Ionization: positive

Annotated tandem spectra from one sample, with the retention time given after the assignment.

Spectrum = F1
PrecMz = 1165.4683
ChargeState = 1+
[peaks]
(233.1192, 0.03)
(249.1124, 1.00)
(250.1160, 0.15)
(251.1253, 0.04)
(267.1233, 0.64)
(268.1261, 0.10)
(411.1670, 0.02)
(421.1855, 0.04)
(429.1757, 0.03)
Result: The ion is C56H77O26+. Class: Lignan glycosides. Elutes at 2.54 min.
Chance of each structure for C28H38O13 [2M+H]+: Lyoniresinol 9'-glucoside, COc1cc(C2c3c(cc(OC)c(O)c3OC)CC(CO)C2COC2OC(CO)C(O)C(O)C2O)cc(OC)c1O: 30%; Lyoniresinol 9-glucoside, COc1cc(C2c3c(cc(OC)c(O)c3OC)CC(COC3OC(CO)C(O)C(O)C3O)C2CO)cc(OC)c1O: 12%; COc1cc(C2c3c(cc(OC)c(OC)c3O)CC(COC3OC(CO)C(O)C(O)C3O)C2CO)cc(O)c1OC: 3%; other: 55%

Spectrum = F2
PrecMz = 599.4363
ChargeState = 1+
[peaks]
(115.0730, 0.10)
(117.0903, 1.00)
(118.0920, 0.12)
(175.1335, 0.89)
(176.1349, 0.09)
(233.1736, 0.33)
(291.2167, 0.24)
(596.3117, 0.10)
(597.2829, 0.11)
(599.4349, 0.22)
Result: PPG (10), CC(O)COC(C)COC(C)COC(C)COC(C)COC(C)COC(C)COC(C)COC(C)COC(C)CO or a close isomer (C30H62O11, [M+H]+). Class: Organooxygen compounds. Elutes at 4.82 min.
Chance of each structure for C30H62O11 [M+H]+: PPG (10), CC(O)COC(C)COC(C)COC(C)COC(C)COC(C)COC(C)COC(C)COC(C)COC(C)CO: 43%; CC(O)COC(C)COC(C)COC(C)COC(C)COCC(C)OCC(C)OCC(C)OCC(C)OCC(C)O: 13%; other: 44%

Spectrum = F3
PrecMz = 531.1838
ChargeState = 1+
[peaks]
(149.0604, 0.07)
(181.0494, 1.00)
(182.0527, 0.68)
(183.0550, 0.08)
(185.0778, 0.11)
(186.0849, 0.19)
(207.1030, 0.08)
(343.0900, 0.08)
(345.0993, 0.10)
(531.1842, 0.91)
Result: Likely formula C25H32O11 ([M+Na]+, ion C25H32NaO11+). Class: Tannins. This ion alone may not settle the call. Elutes at 3.15 min.

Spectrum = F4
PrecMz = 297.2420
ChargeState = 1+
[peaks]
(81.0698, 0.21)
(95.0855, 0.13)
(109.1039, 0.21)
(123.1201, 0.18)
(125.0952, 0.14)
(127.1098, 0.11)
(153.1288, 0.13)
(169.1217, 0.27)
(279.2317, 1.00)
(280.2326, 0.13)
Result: The ion is C18H33O3+. Elutes at 6.13 min.

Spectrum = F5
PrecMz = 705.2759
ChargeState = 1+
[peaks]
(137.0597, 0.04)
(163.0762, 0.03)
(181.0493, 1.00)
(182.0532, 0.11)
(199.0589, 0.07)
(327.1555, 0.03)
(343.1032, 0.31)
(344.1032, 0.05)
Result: The ion is C35H45O15+. Class: Lignan glycosides. Elutes at 3.33 min.
